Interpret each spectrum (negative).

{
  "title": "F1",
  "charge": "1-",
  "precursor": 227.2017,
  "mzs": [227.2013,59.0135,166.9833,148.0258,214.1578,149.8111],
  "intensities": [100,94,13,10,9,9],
  "assignment": ["precursor","C2H3O2- (C12H24 lost)","","","",""]
}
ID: Ion formula C14H27O2-; adduct and structure open. tR 1245 s. Collision energy 35.

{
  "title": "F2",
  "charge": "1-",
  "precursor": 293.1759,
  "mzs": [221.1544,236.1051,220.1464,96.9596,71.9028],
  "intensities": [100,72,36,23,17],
  "assignment": ["C14H21O2- (C3H4O2 lost)","C13H16O4-•","C14H20O2-•","",""]
}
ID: Ion formula C17H25O4-; adduct and structure open. tR 1238 s. Collision energy 35.

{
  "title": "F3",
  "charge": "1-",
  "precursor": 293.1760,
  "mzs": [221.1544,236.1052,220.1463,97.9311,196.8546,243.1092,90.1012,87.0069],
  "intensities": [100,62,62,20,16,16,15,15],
  "assignment": ["C14H21O2- (C3H4O2 lost)","C13H16O4-•","C14H20O2-•","","","","",""]
}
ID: Ion formula C17H25O4-; adduct and structure open. tR 1249 s. Collision energy 35.

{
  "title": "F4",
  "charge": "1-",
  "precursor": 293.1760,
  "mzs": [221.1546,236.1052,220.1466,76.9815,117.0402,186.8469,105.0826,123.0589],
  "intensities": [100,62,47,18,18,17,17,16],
  "assignment": ["C14H21O2- (C3H4O2 lost)","C13H16O4-•","C14H20O2-•","","","","",""]
}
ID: Ion formula C17H25O4-; adduct and structure open. tR 1254 s. Collision energy 35.

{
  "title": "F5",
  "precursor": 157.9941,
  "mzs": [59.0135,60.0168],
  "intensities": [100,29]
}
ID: Unassigned. tR 1251 s. Collision energy 35.

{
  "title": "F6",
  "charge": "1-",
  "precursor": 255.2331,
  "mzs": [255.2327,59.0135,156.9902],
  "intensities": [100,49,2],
  "assignment": ["precursor","C2H3O2- (C14H28 lost)",""]
}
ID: Ion formula C16H31O2-; adduct and structure open. tR 1240 s. Collision energy 35.
Chance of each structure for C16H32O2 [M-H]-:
tetradecan-7-yl acetate, CCCCCCCC(CCCCCC)OC(C)=O, p=0.14
tetradecan-2-yl acetate, CCCCCCCCCCCCC(C)OC(C)=O, p=0.11
tetradecan-6-yl acetate, CCCCCCCCC(CCCCC)OC(C)=O, p=0.11
tetradecan-4-yl acetate, CCCCCCCCCCC(CCC)OC(C)=O, p=0.07
tetradecan-5-yl acetate, CCCCCCCCCC(CCCC)OC(C)=O, p=0.03
none of these, p=0.54

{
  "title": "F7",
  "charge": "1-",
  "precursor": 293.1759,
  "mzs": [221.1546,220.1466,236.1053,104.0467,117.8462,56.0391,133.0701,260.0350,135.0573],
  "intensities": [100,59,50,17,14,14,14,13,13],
  "assignment": ["C14H21O2- (C3H4O2 lost)","C14H20O2-•","C13H16O4-•","","","","","",""]
}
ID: Ion formula C17H25O4-; adduct and structure open. tR 1244 s. Collision energy 35.

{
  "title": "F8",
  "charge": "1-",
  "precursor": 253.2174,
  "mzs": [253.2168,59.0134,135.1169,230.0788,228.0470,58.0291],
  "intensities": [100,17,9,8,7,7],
  "assignment": ["precursor","C2H3O2- (C14H26 lost)","C10H15- (C6H14O2 lost)","","",""]
}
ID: Ion formula C16H29O2-; adduct and structure open. tR 1236 s. Collision energy 35.
Chance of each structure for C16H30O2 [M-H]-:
11Z-Tetradecenyl acetate, CCC=CCCCCCCCCCCOC(C)=O, p=0.25
none of these, p=0.75

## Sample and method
Organism or sample type: Vibrio cholerae
MS platform: Thermo Fusion Orbitrap
Method: hilic neg
Material: bacterial cells
Strain: N16961 background
Sample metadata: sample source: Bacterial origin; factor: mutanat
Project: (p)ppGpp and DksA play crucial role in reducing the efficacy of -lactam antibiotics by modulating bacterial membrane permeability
